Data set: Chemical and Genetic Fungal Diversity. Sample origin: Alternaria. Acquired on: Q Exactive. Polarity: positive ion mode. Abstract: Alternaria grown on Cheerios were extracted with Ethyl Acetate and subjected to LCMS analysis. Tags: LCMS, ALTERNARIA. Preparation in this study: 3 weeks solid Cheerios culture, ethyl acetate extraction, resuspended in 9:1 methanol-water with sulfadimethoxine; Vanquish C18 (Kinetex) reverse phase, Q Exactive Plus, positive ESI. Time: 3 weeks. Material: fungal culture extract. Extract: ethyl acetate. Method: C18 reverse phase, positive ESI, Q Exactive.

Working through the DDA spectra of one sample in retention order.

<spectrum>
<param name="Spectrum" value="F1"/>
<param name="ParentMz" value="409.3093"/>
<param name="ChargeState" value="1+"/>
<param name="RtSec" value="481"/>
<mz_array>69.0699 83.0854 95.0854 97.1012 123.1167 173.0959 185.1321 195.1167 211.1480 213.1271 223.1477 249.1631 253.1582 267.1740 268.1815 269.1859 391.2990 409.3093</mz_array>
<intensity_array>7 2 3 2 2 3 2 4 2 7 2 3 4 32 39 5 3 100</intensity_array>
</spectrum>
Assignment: Ion formula probably C28H41O2+. Likely class: Steroids and steroid derivatives. Confidence 0.81.
Annotated peaks: m/z 69.0699 C5H9+; m/z 83.0854 C6H11+; m/z 95.0854 C7H11+; m/z 97.1012 C7H13+; m/z 123.1167 C9H15+; m/z 173.0959 C12H13O+; m/z 185.1321 C14H17+; m/z 195.1167 C15H15+; m/z 211.1480 C16H19+; m/z 213.1271 C15H17O+; m/z 223.1477 C17H19+; m/z 249.1631 C19H21+; m/z 253.1582 C18H21O+; m/z 267.1740 C19H23O+; m/z 268.1815 C19H24O+•; m/z 391.2990 C28H39O+ (loss of H2O); m/z 409.3093 C28H41O2+ precursor

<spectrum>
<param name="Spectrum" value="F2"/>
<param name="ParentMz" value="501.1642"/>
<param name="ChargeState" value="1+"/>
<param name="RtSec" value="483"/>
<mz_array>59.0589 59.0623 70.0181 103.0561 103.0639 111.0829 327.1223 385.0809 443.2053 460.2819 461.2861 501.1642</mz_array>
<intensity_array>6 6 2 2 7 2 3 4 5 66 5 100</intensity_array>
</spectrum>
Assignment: No confident match or formula.

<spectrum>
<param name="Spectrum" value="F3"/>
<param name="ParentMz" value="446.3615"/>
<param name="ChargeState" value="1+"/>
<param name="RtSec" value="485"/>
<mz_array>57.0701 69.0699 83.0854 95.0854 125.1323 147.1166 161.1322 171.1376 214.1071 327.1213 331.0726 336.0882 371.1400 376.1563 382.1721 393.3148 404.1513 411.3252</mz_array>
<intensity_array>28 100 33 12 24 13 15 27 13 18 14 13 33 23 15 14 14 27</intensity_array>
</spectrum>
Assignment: Ion C28H48NO3+, likely [M+NH4]+ of C28H44O3; structure open. Confidence 0.94.
Annotated peaks: m/z 57.0701 C4H9+; m/z 69.0699 C5H9+; m/z 83.0854 C6H11+; m/z 95.0854 C7H11+; m/z 125.1323 C9H17+; m/z 147.1166 C11H15+; m/z 161.1322 C12H17+; m/z 171.1376 C10H19O2+; m/z 393.3148 C28H41O+ (loss of 2 H2O + NH3); m/z 411.3252 C28H43O2+ (loss of H2O + NH3)
Candidates for C28H44O3 [M+NH4]+, with the chance of each: Ergosterol peroxide, CC(C)C(C)C=CC(C)C1CCC2C1(C)CCC1C23C=CC2(CC(O)CCC12C)OO3 (0.30); none of these (0.70)

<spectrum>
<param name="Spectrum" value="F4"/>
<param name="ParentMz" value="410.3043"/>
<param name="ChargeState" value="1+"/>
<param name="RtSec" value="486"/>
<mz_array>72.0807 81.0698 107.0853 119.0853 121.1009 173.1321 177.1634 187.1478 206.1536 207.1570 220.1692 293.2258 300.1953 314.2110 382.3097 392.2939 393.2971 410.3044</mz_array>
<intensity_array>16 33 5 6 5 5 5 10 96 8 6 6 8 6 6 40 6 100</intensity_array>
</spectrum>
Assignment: The ion is C27H40NO2+. Confidence 0.93.
Annotated peaks: m/z 72.0807 C4H10N+; m/z 81.0698 C6H9+; m/z 107.0853 C8H11+; m/z 119.0853 C9H11+; m/z 121.1009 C9H13+; m/z 173.1321 C13H17+; m/z 177.1634 C13H21+; m/z 187.1478 C14H19+; m/z 206.1536 C13H20NO+; m/z 220.1692 C14H22NO+; m/z 293.2258 C22H29+; m/z 300.1953 C19H26NO2+; m/z 314.2110 C20H28NO2+ (loss of C7H12); m/z 382.3097 C26H40NO+ (loss of CO); m/z 392.2939 C27H38NO+ (loss of H2O); m/z 410.3044 C27H40NO2+ precursor

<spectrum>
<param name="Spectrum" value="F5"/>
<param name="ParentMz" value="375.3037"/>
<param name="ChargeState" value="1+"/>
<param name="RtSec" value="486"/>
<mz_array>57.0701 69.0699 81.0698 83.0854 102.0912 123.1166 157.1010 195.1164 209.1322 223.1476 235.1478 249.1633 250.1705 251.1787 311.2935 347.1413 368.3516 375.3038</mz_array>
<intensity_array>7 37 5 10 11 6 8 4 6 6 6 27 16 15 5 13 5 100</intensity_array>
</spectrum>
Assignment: The ion is C28H39+. Confidence 1.00.
Annotated peaks: m/z 57.0701 C4H9+; m/z 69.0699 C5H9+; m/z 81.0698 C6H9+; m/z 83.0854 C6H11+; m/z 123.1166 C9H15+; m/z 157.1010 C12H13+; m/z 195.1164 C15H15+; m/z 209.1322 C16H17+; m/z 223.1476 C17H19+; m/z 235.1478 C18H19+; m/z 249.1633 C19H21+; m/z 250.1705 C19H22+•; m/z 251.1787 C19H23+; m/z 375.3038 C28H39+ precursor

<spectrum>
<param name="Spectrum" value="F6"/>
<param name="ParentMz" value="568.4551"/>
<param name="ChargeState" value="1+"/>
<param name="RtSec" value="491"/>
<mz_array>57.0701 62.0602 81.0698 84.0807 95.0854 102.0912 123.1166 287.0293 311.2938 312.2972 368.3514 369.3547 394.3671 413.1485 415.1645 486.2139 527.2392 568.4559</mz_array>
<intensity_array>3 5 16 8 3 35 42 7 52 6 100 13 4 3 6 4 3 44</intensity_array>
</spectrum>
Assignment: Ion C33H62NO6+, likely [M+H]+ of C33H61NO6; structure open. Likely class: Fatty Acyls. Confidence 0.96.
Annotated peaks: m/z 62.0602 C2H8NO+; m/z 81.0698 C6H9+; m/z 84.0807 C5H10N+; m/z 102.0912 C5H12NO+; m/z 123.1166 C9H15+; m/z 311.2938 C20H39O2+; m/z 368.3514 C23H46NO2+; m/z 394.3671 C25H48NO2+; m/z 568.4559 C33H62NO6+ precursor
Candidates for C33H61NO6 [M+H]+, with the chance of each: CCCCCCCCCCCCCCCCCC(=O)OCCN1C(C)(C)CC(OC(=O)CCC(=O)O)CC1(C)C (in silico) (0.22); none of these (0.78)

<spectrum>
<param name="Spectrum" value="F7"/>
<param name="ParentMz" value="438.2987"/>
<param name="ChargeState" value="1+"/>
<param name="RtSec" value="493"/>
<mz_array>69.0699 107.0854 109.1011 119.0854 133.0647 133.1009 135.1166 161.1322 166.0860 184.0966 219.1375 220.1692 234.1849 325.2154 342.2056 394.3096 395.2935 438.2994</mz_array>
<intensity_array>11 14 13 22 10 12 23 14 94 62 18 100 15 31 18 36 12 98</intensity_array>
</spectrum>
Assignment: The ion is C28H40NO3+. Confidence 1.00.
Annotated peaks: m/z 69.0699 C5H9+; m/z 107.0854 C8H11+; m/z 109.1011 C8H13+; m/z 119.0854 C9H11+; m/z 133.0647 C9H9O+; m/z 133.1009 C10H13+; m/z 135.1166 C10H15+; m/z 161.1322 C12H17+; m/z 166.0860 C9H12NO2+; m/z 184.0966 C9H14NO3+; m/z 219.1375 C14H19O2+; m/z 220.1692 C14H22NO+; m/z 234.1849 C15H24NO+; m/z 325.2154 C22H29O2+; m/z 342.2056 C21H28NO3+ (loss of C7H12); m/z 394.3096 C27H40NO+ (loss of CO2); m/z 395.2935 C27H39O2+ (loss of HNCO); m/z 438.2994 C28H40NO3+ precursor

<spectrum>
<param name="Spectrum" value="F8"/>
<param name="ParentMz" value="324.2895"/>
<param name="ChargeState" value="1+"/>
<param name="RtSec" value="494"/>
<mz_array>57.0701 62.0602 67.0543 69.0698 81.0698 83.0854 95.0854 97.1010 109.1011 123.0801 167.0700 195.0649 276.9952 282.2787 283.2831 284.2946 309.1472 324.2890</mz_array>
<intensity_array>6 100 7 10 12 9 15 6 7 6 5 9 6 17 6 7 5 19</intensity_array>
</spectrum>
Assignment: Lipid: NAE 18:2 (C20H37NO2, [M+H]+).
Annotated peaks: m/z 57.0701 C4H9+; m/z 62.0602 C2H8NO+; m/z 67.0543 C5H7+; m/z 69.0698 C5H9+; m/z 81.0698 C6H9+; m/z 83.0854 C6H11+; m/z 95.0854 C7H11+; m/z 97.1010 C7H13+; m/z 109.1011 C8H13+; m/z 123.0801 C8H11O+; m/z 282.2787 C18H36NO+ (loss of C2H2O); m/z 324.2890 C20H38NO2+ precursor

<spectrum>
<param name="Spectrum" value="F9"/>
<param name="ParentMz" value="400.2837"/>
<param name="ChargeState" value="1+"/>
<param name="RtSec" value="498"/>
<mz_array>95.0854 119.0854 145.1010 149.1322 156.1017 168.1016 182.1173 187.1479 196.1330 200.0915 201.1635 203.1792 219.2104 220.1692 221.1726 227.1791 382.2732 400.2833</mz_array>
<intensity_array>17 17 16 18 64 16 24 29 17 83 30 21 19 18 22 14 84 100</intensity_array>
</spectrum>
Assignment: Ion C25H38NO3+, likely [M+H]+ of C25H37NO3; structure open. Confidence 0.92.
Annotated peaks: m/z 95.0854 C7H11+; m/z 119.0854 C9H11+; m/z 145.1010 C11H13+; m/z 149.1322 C11H17+; m/z 156.1017 C8H14NO2+; m/z 168.1016 C9H14NO2+; m/z 182.1173 C10H16NO2+; m/z 187.1479 C14H19+; m/z 196.1330 C11H18NO2+; m/z 201.1635 C15H21+; m/z 203.1792 C15H23+; m/z 219.2104 C16H27+; m/z 220.1692 C14H22NO+; m/z 227.1791 C17H23+; m/z 382.2732 C25H36NO2+ (loss of H2O); m/z 400.2833 C25H38NO3+ precursor
Candidates for C25H37NO3 [M+H]+, with the chance of each: CC=C(C)C1C(C)=CC2CCCC(C)C2C1C(=O)C1=C(O)C(C(C)C)N(C)C1=O (0.42); CC=C(C)C1C(C)=CC2CCCC(C)C2C1C(O)=C1C(=O)NC(C(C)CC)C1=O (in silico) (0.04); none of these (0.54)

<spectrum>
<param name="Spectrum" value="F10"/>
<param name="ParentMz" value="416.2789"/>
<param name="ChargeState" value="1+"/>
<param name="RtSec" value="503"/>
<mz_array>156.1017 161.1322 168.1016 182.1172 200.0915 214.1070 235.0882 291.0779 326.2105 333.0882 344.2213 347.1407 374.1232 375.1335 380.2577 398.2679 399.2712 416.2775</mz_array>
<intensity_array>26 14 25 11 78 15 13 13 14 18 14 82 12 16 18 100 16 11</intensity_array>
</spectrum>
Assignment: Ion C25H38NO4+, likely [M+H]+ of C25H37NO4; structure open. Confidence 0.98.
Annotated peaks: m/z 156.1017 C8H14NO2+; m/z 161.1322 C12H17+; m/z 168.1016 C9H14NO2+; m/z 182.1172 C10H16NO2+; m/z 200.0915 C9H14NO4+; m/z 214.1070 C10H16NO4+; m/z 326.2105 C21H28NO2+ (loss of C4H10O2); m/z 344.2213 C21H30NO3+ (loss of C4H8O); m/z 380.2577 C25H34NO2+ (loss of 2 H2O); m/z 398.2679 C25H36NO3+ (loss of H2O); m/z 416.2775 C25H38NO4+ precursor
Candidates for C25H37NO4 [M+H]+, with the chance of each: CC1CC(C)C2C(C=CC(C3(C)OC3C)C2C(=O)C2=C(O)C(C(C)C)N(C)C2=O)C1 (0.26); none of these (0.74)

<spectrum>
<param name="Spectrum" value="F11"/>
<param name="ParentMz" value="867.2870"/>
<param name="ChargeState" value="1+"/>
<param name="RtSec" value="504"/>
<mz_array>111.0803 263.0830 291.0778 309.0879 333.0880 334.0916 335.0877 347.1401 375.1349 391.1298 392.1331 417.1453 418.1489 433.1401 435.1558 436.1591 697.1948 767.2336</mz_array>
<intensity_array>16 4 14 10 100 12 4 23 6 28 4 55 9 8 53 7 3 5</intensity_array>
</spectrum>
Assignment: No annotation.

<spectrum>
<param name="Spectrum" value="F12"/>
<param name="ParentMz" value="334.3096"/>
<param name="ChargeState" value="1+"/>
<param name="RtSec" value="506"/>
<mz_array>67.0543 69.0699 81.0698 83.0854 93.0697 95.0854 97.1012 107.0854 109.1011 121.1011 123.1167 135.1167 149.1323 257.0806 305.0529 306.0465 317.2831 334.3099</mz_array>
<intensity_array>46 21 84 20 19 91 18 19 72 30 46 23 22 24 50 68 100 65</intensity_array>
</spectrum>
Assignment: The ion is C22H40NO+. Confidence 1.00.
Annotated peaks: m/z 67.0543 C5H7+; m/z 69.0699 C5H9+; m/z 81.0698 C6H9+; m/z 83.0854 C6H11+; m/z 93.0697 C7H9+; m/z 95.0854 C7H11+; m/z 97.1012 C7H13+; m/z 107.0854 C8H11+; m/z 109.1011 C8H13+; m/z 121.1011 C9H13+; m/z 123.1167 C9H15+; m/z 135.1167 C10H15+; m/z 149.1323 C11H17+; m/z 317.2831 C22H37O+ (loss of NH3); m/z 334.3099 C22H40NO+ precursor

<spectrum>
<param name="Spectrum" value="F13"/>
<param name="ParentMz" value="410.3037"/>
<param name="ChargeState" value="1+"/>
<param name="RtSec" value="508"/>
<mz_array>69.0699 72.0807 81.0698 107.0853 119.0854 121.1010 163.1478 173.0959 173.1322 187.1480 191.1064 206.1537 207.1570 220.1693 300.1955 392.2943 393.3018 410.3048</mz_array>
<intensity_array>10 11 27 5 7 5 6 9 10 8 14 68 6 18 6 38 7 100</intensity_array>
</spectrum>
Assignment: The ion is C27H40NO2+. Confidence 0.93.
Annotated peaks: m/z 69.0699 C5H9+; m/z 72.0807 C4H10N+; m/z 81.0698 C6H9+; m/z 107.0853 C8H11+; m/z 119.0854 C9H11+; m/z 121.1010 C9H13+; m/z 163.1478 C12H19+; m/z 173.0959 C12H13O+; m/z 173.1322 C13H17+; m/z 187.1480 C14H19+; m/z 191.1064 C12H15O2+; m/z 206.1537 C13H20NO+; m/z 220.1693 C14H22NO+; m/z 300.1955 C19H26NO2+; m/z 392.2943 C27H38NO+ (loss of H2O); m/z 393.3018 C27H39NO+•; m/z 410.3048 C27H40NO2+ precursor

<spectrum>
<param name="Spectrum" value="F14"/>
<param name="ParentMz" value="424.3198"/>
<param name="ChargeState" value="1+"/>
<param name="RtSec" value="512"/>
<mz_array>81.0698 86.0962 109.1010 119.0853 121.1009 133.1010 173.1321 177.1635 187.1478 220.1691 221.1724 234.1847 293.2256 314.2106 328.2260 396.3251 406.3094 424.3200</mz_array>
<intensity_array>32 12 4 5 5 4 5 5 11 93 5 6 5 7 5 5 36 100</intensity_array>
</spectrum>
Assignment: The ion is C28H42NO2+. Confidence 0.93.
Annotated peaks: m/z 81.0698 C6H9+; m/z 86.0962 C5H12N+; m/z 109.1010 C8H13+; m/z 119.0853 C9H11+; m/z 121.1009 C9H13+; m/z 133.1010 C10H13+; m/z 173.1321 C13H17+; m/z 177.1635 C13H21+; m/z 187.1478 C14H19+; m/z 220.1691 C14H22NO+; m/z 234.1847 C15H24NO+; m/z 293.2256 C22H29+; m/z 314.2106 C20H28NO2+; m/z 328.2260 C21H30NO2+ (loss of C7H12); m/z 396.3251 C27H42NO+ (loss of CO); m/z 406.3094 C28H40NO+ (loss of H2O); m/z 424.3200 C28H42NO2+ precursor

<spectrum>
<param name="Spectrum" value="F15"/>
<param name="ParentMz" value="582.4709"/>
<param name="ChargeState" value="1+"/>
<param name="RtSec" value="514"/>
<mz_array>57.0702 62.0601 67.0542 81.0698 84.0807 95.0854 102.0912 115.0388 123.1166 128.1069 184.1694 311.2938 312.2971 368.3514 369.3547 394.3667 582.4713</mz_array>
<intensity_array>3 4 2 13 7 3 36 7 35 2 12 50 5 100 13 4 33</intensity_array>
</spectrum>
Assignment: The ion is C34H64NO6+. Confidence 0.93.
Annotated peaks: m/z 62.0601 C2H8NO+; m/z 81.0698 C6H9+; m/z 84.0807 C5H10N+; m/z 102.0912 C5H12NO+; m/z 115.0388 C5H7O3+; m/z 123.1166 C9H15+; m/z 184.1694 C11H22NO+; m/z 311.2938 C20H39O2+; m/z 368.3514 C23H46NO2+; m/z 394.3667 C25H48NO2+; m/z 582.4713 C34H64NO6+ precursor

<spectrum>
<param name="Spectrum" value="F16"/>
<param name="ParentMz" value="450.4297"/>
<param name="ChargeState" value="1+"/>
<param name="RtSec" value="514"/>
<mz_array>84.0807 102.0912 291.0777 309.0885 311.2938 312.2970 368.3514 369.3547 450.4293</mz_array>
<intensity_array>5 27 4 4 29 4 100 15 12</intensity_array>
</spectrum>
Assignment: The ion is C29H56NO2+. Confidence 0.97.
Annotated peaks: m/z 84.0807 C5H10N+; m/z 102.0912 C5H12NO+; m/z 311.2938 C20H39O2+; m/z 368.3514 C23H46NO2+ (loss of C6H10); m/z 450.4293 C29H56NO2+ precursor

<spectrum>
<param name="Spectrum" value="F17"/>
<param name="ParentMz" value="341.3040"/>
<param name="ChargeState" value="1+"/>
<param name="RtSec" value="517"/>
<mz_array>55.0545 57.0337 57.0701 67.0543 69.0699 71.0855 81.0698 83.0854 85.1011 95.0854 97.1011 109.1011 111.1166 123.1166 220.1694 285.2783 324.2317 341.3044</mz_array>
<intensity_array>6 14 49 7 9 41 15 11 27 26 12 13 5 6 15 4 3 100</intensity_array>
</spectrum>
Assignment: The ion is C21H41O3+. Likely class: Glycerolipids. Confidence 1.00.
Annotated peaks: m/z 55.0545 C4H7+; m/z 57.0337 C3H5O+; m/z 57.0701 C4H9+; m/z 67.0543 C5H7+; m/z 69.0699 C5H9+; m/z 71.0855 C5H11+; m/z 81.0698 C6H9+; m/z 83.0854 C6H11+; m/z 85.1011 C6H13+; m/z 95.0854 C7H11+; m/z 97.1011 C7H13+; m/z 109.1011 C8H13+; m/z 111.1166 C8H15+; m/z 123.1166 C9H15+; m/z 285.2783 C18H37O2+ (loss of C3H4O); m/z 341.3044 C21H41O3+ precursor

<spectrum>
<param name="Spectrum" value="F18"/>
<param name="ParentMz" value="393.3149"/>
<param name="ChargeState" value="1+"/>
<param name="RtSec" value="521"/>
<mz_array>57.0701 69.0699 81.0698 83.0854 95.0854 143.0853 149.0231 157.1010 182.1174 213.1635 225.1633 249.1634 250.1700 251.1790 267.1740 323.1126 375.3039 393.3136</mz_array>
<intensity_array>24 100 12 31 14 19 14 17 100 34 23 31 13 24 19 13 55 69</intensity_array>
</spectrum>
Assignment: The ion is C28H41O+. Likely class: Steroids and steroid derivatives. Confidence 0.96.
Annotated peaks: m/z 57.0701 C4H9+; m/z 69.0699 C5H9+; m/z 81.0698 C6H9+; m/z 83.0854 C6H11+; m/z 95.0854 C7H11+; m/z 143.0853 C11H11+; m/z 157.1010 C12H13+; m/z 213.1635 C16H21+; m/z 225.1633 C17H21+; m/z 249.1634 C19H21+; m/z 251.1790 C19H23+; m/z 267.1740 C19H23O+; m/z 375.3039 C28H39+ (loss of H2O); m/z 393.3136 C28H41O+ precursor

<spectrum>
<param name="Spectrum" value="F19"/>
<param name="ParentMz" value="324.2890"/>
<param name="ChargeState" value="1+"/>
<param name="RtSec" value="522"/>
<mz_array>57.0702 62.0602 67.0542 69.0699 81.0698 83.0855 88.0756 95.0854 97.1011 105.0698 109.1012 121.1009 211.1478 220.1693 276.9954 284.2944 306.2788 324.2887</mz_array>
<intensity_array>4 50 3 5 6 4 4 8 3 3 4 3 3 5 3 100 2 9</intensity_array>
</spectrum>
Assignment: Fragments are those of a N-acylethanolamine. Mass fits NAE 18:2, C20H37NO2, as [M+H]+.
Annotated peaks: m/z 62.0602 C2H8NO+; m/z 69.0699 C5H9+; m/z 81.0698 C6H9+; m/z 88.0756 C4H10NO+; m/z 95.0854 C7H11+; m/z 109.1012 C8H13+; m/z 324.2887 C20H38NO2+ precursor

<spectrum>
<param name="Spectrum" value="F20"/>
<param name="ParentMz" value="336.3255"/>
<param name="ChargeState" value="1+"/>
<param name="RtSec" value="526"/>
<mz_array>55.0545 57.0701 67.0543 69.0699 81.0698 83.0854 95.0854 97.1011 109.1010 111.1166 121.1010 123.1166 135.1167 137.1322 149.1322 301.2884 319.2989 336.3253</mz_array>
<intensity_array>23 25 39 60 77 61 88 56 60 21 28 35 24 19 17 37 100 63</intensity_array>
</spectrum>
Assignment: Ion C22H42NO+, likely [M+H]+ of C22H41NO; structure open. Confidence 0.93.
Annotated peaks: m/z 55.0545 C4H7+; m/z 57.0701 C4H9+; m/z 67.0543 C5H7+; m/z 69.0699 C5H9+; m/z 81.0698 C6H9+; m/z 83.0854 C6H11+; m/z 95.0854 C7H11+; m/z 97.1011 C7H13+; m/z 109.1010 C8H13+; m/z 111.1166 C8H15+; m/z 121.1010 C9H13+; m/z 123.1166 C9H15+; m/z 135.1167 C10H15+; m/z 137.1322 C10H17+; m/z 149.1322 C11H17+; m/z 301.2884 C22H37+ (loss of H2O + NH3); m/z 319.2989 C22H39O+ (loss of NH3); m/z 336.3253 C22H42NO+ precursor

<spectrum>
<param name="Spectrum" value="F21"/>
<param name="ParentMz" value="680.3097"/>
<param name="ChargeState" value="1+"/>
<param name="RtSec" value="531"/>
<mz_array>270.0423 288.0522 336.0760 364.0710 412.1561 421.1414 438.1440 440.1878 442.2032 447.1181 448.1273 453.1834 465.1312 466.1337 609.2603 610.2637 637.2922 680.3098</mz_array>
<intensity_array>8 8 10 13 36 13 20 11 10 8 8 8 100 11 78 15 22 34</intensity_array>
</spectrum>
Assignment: Not annotated.

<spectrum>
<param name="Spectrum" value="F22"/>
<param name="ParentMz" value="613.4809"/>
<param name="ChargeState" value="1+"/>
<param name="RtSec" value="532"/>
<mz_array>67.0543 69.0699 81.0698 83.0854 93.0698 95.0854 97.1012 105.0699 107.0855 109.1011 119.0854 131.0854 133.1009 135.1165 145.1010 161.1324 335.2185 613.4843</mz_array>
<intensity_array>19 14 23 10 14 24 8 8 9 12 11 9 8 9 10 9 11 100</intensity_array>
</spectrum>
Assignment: Ion C39H65O5+, likely [M+H]+ of C39H64O5; structure open. Likely class: Glycerolipids. Confidence 0.93.
Annotated peaks: m/z 67.0543 C5H7+; m/z 69.0699 C5H9+; m/z 81.0698 C6H9+; m/z 83.0854 C6H11+; m/z 93.0698 C7H9+; m/z 95.0854 C7H11+; m/z 97.1012 C7H13+; m/z 105.0699 C8H9+; m/z 107.0855 C8H11+; m/z 109.1011 C8H13+; m/z 119.0854 C9H11+; m/z 131.0854 C10H11+; m/z 133.1009 C10H13+; m/z 135.1165 C10H15+; m/z 145.1010 C11H13+; m/z 161.1324 C12H17+; m/z 613.4843 C39H65O5+ precursor

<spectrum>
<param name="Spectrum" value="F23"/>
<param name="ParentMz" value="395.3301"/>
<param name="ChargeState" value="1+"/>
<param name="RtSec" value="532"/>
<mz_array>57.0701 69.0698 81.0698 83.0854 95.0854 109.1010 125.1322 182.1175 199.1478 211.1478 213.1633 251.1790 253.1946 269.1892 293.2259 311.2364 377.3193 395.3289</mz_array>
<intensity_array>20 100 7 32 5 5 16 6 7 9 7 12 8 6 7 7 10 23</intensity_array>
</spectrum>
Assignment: The ion is C28H43O+. Likely class: Steroids and steroid derivatives. Confidence 1.00.
Annotated peaks: m/z 57.0701 C4H9+; m/z 69.0698 C5H9+; m/z 81.0698 C6H9+; m/z 83.0854 C6H11+; m/z 95.0854 C7H11+; m/z 109.1010 C8H13+; m/z 125.1322 C9H17+; m/z 199.1478 C15H19+; m/z 211.1478 C16H19+; m/z 213.1633 C16H21+; m/z 251.1790 C19H23+; m/z 253.1946 C19H25+; m/z 269.1892 C19H25O+; m/z 293.2259 C22H29+; m/z 311.2364 C22H31O+ (loss of C6H12); m/z 377.3193 C28H41+ (loss of H2O); m/z 395.3289 C28H43O+ precursor

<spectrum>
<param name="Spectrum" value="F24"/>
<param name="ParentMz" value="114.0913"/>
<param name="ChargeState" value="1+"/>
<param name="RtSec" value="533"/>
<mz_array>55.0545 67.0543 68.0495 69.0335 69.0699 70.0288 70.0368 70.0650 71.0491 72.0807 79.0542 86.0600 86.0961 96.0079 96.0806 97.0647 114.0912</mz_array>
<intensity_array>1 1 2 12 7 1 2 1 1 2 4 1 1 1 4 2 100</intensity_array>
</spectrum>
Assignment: The ion is C6H12NO+. Confidence 1.00.
Annotated peaks: m/z 55.0545 C4H7+ (loss of C2H5NO); m/z 67.0543 C5H7+ (loss of CH5NO); m/z 68.0495 C4H6N+ (loss of C2H6O); m/z 69.0335 C4H5O+ (loss of C2H7N); m/z 69.0699 C5H9+ (loss of CH3NO); m/z 70.0288 C3H4NO+ (loss of C3H8); m/z 70.0650 C4H8N+ (loss of C2H4O); m/z 71.0491 C4H7O+ (loss of C2H5N); m/z 72.0807 C4H10N+ (loss of C2H2O); m/z 79.0542 C6H7+ (loss of H2O + NH3); m/z 86.0600 C4H8NO+ (loss of C2H4); m/z 86.0961 C5H12N+ (loss of CO); m/z 96.0806 C6H10N+ (loss of H2O); m/z 97.0647 C6H9O+ (loss of NH3); m/z 114.0912 C6H12NO+ precursor

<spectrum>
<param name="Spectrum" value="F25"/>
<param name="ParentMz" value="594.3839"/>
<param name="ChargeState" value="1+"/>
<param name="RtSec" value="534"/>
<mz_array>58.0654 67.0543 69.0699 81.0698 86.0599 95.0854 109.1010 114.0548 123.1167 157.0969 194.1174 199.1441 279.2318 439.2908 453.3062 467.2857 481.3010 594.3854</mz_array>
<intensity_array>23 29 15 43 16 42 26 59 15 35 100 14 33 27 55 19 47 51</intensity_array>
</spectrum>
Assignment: Ion C30H52N5O7+, likely [M+H]+ of C30H51N5O7; structure open. Likely class: Peptidomimetics. Confidence 0.95.
Annotated peaks: m/z 58.0654 C3H8N+; m/z 67.0543 C5H7+; m/z 69.0699 C5H9+; m/z 81.0698 C6H9+; m/z 86.0599 C4H8NO+; m/z 95.0854 C7H11+; m/z 109.1010 C8H13+; m/z 114.0548 C5H8NO2+; m/z 123.1167 C9H15+; m/z 157.0969 C7H13N2O2+; m/z 194.1174 C11H16NO2+; m/z 199.1441 C10H19N2O2+; m/z 279.2318 C18H31O2+; m/z 439.2908 C22H39N4O5+; m/z 453.3062 C23H41N4O5+; m/z 467.2857 C23H39N4O6+; m/z 481.3010 C24H41N4O6+; m/z 594.3854 C30H52N5O7+ precursor
Candidates for C30H51N5O7 [M+H]+, with the chance of each: Destruxin B, CCC(C)C1N=C(O)C2CCCN2C(=O)C(CC(C)C)OC(=O)CCN=C(O)C(C)N(C)C(=O)C(C(C)C)N(C)C1=O (0.30); Bursaphelocide-B, CCC(C)C1N=C(O)C2CCCN2C(=O)C(C(C)CC)OC(=O)CCN=C(O)C(C)N(C)C(=O)C(C(C)C)N(C)C1=O (0.05); CCC(C)C1OC(=O)CCNC(=O)C(C)N(C)C(=O)C(C(C)C)N(C)C(=O)C(CC(C)C)NC(=O)C2CCCN2C1=O (0.03); none of these (0.62)

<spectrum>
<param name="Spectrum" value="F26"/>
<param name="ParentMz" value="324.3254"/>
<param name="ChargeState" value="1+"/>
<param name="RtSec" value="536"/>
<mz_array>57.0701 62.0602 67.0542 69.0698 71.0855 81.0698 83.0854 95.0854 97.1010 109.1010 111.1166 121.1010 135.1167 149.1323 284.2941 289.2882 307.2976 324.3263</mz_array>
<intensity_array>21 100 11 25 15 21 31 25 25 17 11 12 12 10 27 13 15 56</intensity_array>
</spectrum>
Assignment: The ion is C21H42NO+. Confidence 0.99.
Annotated peaks: m/z 57.0701 C4H9+; m/z 62.0602 C2H8NO+; m/z 67.0542 C5H7+; m/z 69.0698 C5H9+; m/z 71.0855 C5H11+; m/z 81.0698 C6H9+; m/z 83.0854 C6H11+; m/z 95.0854 C7H11+; m/z 97.1010 C7H13+; m/z 109.1010 C8H13+; m/z 111.1166 C8H15+; m/z 121.1010 C9H13+; m/z 135.1167 C10H15+; m/z 149.1323 C11H17+; m/z 284.2941 C18H38NO+ (loss of C3H4); m/z 289.2882 C21H37+ (loss of H2O + NH3); m/z 324.3263 C21H42NO+ precursor

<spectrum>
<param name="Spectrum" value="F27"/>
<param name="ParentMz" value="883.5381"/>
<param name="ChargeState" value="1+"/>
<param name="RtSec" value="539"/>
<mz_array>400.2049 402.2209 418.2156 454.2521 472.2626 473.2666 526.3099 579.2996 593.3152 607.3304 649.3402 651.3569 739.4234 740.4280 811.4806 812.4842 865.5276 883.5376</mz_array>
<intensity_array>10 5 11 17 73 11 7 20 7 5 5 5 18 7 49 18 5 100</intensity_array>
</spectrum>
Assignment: Unknown.

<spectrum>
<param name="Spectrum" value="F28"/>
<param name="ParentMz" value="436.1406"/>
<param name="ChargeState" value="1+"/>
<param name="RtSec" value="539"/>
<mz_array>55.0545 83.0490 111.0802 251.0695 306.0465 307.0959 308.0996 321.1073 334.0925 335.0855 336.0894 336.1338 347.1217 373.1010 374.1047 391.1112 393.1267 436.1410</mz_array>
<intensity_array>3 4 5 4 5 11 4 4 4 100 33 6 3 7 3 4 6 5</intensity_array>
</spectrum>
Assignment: Not annotated.

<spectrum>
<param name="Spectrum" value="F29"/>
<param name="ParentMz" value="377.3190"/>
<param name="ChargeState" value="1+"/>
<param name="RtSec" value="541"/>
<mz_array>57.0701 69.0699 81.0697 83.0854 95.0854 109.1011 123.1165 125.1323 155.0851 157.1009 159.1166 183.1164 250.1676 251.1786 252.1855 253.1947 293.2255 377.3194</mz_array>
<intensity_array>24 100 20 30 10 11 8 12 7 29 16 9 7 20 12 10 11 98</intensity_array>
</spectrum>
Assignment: The ion is C28H41+. Likely class: Steroids and steroid derivatives. Confidence 1.00.
Annotated peaks: m/z 57.0701 C4H9+; m/z 69.0699 C5H9+; m/z 81.0697 C6H9+; m/z 83.0854 C6H11+; m/z 95.0854 C7H11+; m/z 109.1011 C8H13+; m/z 123.1165 C9H15+; m/z 125.1323 C9H17+; m/z 155.0851 C12H11+; m/z 157.1009 C12H13+; m/z 159.1166 C12H15+; m/z 183.1164 C14H15+; m/z 251.1786 C19H23+; m/z 253.1947 C19H25+; m/z 293.2255 C22H29+ (loss of C6H12); m/z 377.3194 C28H41+ precursor
